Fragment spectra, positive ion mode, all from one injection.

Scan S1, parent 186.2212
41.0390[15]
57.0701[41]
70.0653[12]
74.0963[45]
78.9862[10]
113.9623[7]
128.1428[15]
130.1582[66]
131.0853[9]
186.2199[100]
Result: Composition C12H28N+; not identified further. Class: Organonitrogen compounds. (p = 1.00).
Peaks: m/z 186.2199 C12H28N+ (precursor); m/z 130.1582 C8H20N+ loss of C4H8; m/z 128.1428 C8H18N+ loss of C4H10; m/z 74.0963 C4H12N+ loss of C8H16; m/z 57.0701 C4H9+ loss of C8H19N; m/z 41.0390 C3H5+ loss of C9H23N

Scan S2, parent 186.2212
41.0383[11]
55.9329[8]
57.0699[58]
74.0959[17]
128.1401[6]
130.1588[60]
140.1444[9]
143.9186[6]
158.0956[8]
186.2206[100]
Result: Composition C12H28N+; not identified further. Class: Organonitrogen compounds. (p = 1.00).
Peaks: m/z 186.2206 C12H28N+ (precursor); m/z 130.1588 C8H20N+ loss of C4H8; m/z 74.0959 C4H12N+ loss of C8H16; m/z 57.0699 C4H9+ loss of C8H19N; m/z 41.0383 C3H5+ loss of C9H23N

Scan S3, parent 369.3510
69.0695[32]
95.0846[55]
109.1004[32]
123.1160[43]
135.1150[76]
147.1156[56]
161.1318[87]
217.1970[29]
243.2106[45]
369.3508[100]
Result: Composition C27H45+; not identified further. (p = 0.94).
Peaks: m/z 369.3508 C27H45+ (precursor); m/z 243.2106 C18H27+ loss of C9H18; m/z 161.1318 C12H17+; m/z 147.1156 C11H15+; m/z 123.1160 C9H15+; m/z 109.1004 C8H13+; m/z 95.0846 C7H11+; m/z 69.0695 C5H9+

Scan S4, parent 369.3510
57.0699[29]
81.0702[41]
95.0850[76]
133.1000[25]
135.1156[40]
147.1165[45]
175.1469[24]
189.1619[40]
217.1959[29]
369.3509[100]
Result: Composition C27H45+; not identified further. (p = 1.00).
Peaks: m/z 369.3509 C27H45+ (precursor); m/z 217.1959 C16H25+ loss of C11H20; m/z 175.1469 C13H19+ loss of C14H26; m/z 147.1165 C11H15+; m/z 135.1156 C10H15+; m/z 133.1000 C10H13+; m/z 95.0850 C7H11+; m/z 81.0702 C6H9+; m/z 57.0699 C4H9+

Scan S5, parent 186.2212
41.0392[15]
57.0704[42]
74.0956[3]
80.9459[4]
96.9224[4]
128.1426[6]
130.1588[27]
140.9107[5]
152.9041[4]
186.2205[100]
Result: Composition C12H28N+; not identified further. (p = 1.00).
Peaks: m/z 186.2205 C12H28N+ (precursor); m/z 130.1588 C8H20N+ loss of C4H8; m/z 128.1426 C8H18N+ loss of C4H10; m/z 74.0956 C4H12N+ loss of C8H16; m/z 57.0704 C4H9+ loss of C8H19N; m/z 41.0392 C3H5+ loss of C9H23N

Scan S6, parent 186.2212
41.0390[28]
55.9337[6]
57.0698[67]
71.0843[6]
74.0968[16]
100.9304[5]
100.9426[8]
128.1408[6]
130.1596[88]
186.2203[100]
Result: Composition C12H28N+; not identified further. (p = 1.00).
Peaks: m/z 186.2203 C12H28N+ (precursor); m/z 130.1596 C8H20N+ loss of C4H8; m/z 74.0968 C4H12N+ loss of C8H16; m/z 57.0698 C4H9+ loss of C8H19N; m/z 41.0390 C3H5+ loss of C9H23N

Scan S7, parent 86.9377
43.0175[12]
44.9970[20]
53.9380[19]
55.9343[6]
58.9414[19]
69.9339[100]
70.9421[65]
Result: Not annotated.

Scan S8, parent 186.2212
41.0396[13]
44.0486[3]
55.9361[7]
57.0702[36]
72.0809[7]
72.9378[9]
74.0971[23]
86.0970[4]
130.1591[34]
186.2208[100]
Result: Composition C12H28N+; not identified further. (p = 1.00).
Peaks: m/z 186.2208 C12H28N+ (precursor); m/z 130.1591 C8H20N+ loss of C4H8; m/z 86.0970 C5H12N+ loss of C7H16; m/z 74.0971 C4H12N+ loss of C8H16; m/z 72.0809 C4H10N+ loss of C8H18; m/z 57.0702 C4H9+ loss of C8H19N; m/z 44.0486 C2H6N+ loss of C10H22

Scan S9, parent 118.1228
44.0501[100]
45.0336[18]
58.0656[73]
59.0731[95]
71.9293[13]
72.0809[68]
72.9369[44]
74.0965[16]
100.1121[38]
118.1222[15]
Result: C6H15NO, [M+H]+: N,N-Diethylethanolamine or an isomer (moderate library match). CCN(CC)CCO.
Peaks: m/z 118.1222 C6H16NO+ (precursor); m/z 100.1121 C6H14N+ loss of H2O; m/z 74.0965 C4H12N+ loss of C2H4O; m/z 72.0809 C4H10N+ loss of C2H6O; m/z 58.0656 C3H8N+ loss of C3H8O; m/z 45.0336 C2H5O+ loss of C4H11N; m/z 44.0501 C2H6N+ loss of C4H10O

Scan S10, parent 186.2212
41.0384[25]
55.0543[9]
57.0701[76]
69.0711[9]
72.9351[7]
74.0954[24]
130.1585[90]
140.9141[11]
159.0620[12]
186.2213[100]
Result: Composition C12H28N+; not identified further. (p = 1.00).
Peaks: m/z 186.2213 C12H28N+ (precursor); m/z 130.1585 C8H20N+ loss of C4H8; m/z 74.0954 C4H12N+ loss of C8H16; m/z 57.0701 C4H9+ loss of C8H19N; m/z 55.0543 C4H7+ loss of C8H21N; m/z 41.0384 C3H5+ loss of C9H23N

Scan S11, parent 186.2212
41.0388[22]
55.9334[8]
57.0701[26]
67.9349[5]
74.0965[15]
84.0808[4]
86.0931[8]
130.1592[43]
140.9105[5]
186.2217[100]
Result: Composition C12H28N+; not identified further. (p = 1.00).
Peaks: m/z 186.2217 C12H28N+ (precursor); m/z 130.1592 C8H20N+ loss of C4H8; m/z 74.0965 C4H12N+ loss of C8H16; m/z 57.0701 C4H9+ loss of C8H19N; m/z 41.0388 C3H5+ loss of C9H23N

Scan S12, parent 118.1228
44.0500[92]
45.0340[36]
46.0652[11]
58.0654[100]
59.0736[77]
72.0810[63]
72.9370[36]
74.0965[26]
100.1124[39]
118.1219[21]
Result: [M+H]+ of C6H15NO. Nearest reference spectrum N,N-Diethylethanolamine, CCN(CC)CCO; the fit is partial, so an isomer is as likely.
Peaks: m/z 118.1219 C6H16NO+ (precursor); m/z 100.1124 C6H14N+ loss of H2O; m/z 74.0965 C4H12N+ loss of C2H4O; m/z 72.0810 C4H10N+ loss of C2H6O; m/z 58.0654 C3H8N+ loss of C3H8O; m/z 46.0652 C2H8N+ loss of C4H8O; m/z 45.0340 C2H5O+ loss of C4H11N; m/z 44.0500 C2H6N+ loss of C4H10O

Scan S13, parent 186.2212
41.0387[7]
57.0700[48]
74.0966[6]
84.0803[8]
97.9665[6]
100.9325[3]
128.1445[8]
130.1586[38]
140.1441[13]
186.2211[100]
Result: Composition C12H28N+; not identified further. Class: Organonitrogen compounds. (p = 1.00).
Peaks: m/z 186.2211 C12H28N+ (precursor); m/z 130.1586 C8H20N+ loss of C4H8; m/z 74.0966 C4H12N+ loss of C8H16; m/z 57.0700 C4H9+ loss of C8H19N; m/z 41.0387 C3H5+ loss of C9H23N

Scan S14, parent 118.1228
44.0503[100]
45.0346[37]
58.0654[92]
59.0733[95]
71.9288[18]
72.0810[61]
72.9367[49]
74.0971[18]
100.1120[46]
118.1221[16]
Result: Tentative: N,N-Diethylethanolamine (C6H15NO, [M+H]+), CCN(CC)CCO, or a close isomer.
Peaks: m/z 118.1221 C6H16NO+ (precursor); m/z 100.1120 C6H14N+ loss of H2O; m/z 74.0971 C4H12N+ loss of C2H4O; m/z 72.0810 C4H10N+ loss of C2H6O; m/z 58.0654 C3H8N+ loss of C3H8O; m/z 44.0503 C2H6N+ loss of C4H10O

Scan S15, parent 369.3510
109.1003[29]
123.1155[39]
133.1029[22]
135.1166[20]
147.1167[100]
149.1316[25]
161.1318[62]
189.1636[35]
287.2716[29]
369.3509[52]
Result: Composition C27H45+; not identified further. (p = 1.00).
Peaks: m/z 369.3509 C27H45+ (precursor); m/z 287.2716 C21H35+ loss of C6H10; m/z 189.1636 C14H21+ loss of C13H24; m/z 161.1318 C12H17+; m/z 149.1316 C11H17+; m/z 147.1167 C11H15+; m/z 135.1166 C10H15+; m/z 123.1155 C9H15+; m/z 109.1003 C8H13+

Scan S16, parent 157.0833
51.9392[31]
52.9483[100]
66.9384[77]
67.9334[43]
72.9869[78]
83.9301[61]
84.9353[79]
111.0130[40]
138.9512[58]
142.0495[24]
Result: Unknown.

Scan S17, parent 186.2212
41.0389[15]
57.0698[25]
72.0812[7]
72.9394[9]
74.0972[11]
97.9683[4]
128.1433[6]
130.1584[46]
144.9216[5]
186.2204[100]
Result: Composition C12H28N+; not identified further. (p = 1.00).
Peaks: m/z 186.2204 C12H28N+ (precursor); m/z 130.1584 C8H20N+ loss of C4H8; m/z 128.1433 C8H18N+ loss of C4H10; m/z 74.0972 C4H12N+ loss of C8H16; m/z 72.0812 C4H10N+ loss of C8H18; m/z 57.0698 C4H9+ loss of C8H19N; m/z 41.0389 C3H5+ loss of C9H23N

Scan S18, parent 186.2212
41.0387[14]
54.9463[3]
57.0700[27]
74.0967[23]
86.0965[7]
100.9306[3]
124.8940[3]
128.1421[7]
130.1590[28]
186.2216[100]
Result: Composition C12H28N+; not identified further. Class: Organonitrogen compounds. (p = 1.00).
Peaks: m/z 186.2216 C12H28N+ (precursor); m/z 130.1590 C8H20N+ loss of C4H8; m/z 128.1421 C8H18N+ loss of C4H10; m/z 86.0965 C5H12N+ loss of C7H16; m/z 74.0967 C4H12N+ loss of C8H16; m/z 57.0700 C4H9+ loss of C8H19N; m/z 41.0387 C3H5+ loss of C9H23N

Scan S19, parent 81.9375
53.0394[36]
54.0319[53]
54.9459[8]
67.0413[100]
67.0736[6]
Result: Unknown.

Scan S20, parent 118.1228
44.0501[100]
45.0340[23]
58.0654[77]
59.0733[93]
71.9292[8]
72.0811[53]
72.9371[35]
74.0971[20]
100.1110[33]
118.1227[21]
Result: [M+H]+ of C6H15NO. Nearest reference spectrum N,N-Diethylethanolamine, CCN(CC)CCO; the fit is partial, so an isomer is as likely.
Peaks: m/z 118.1227 C6H16NO+ (precursor); m/z 100.1110 C6H14N+ loss of H2O; m/z 74.0971 C4H12N+ loss of C2H4O; m/z 72.0811 C4H10N+ loss of C2H6O; m/z 58.0654 C3H8N+ loss of C3H8O; m/z 45.0340 C2H5O+ loss of C4H11N; m/z 44.0501 C2H6N+ loss of C4H10O

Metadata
Sample origin: Homo sapiens
Mass spectrometer: 6545 Q-TOF LC/MS
Title: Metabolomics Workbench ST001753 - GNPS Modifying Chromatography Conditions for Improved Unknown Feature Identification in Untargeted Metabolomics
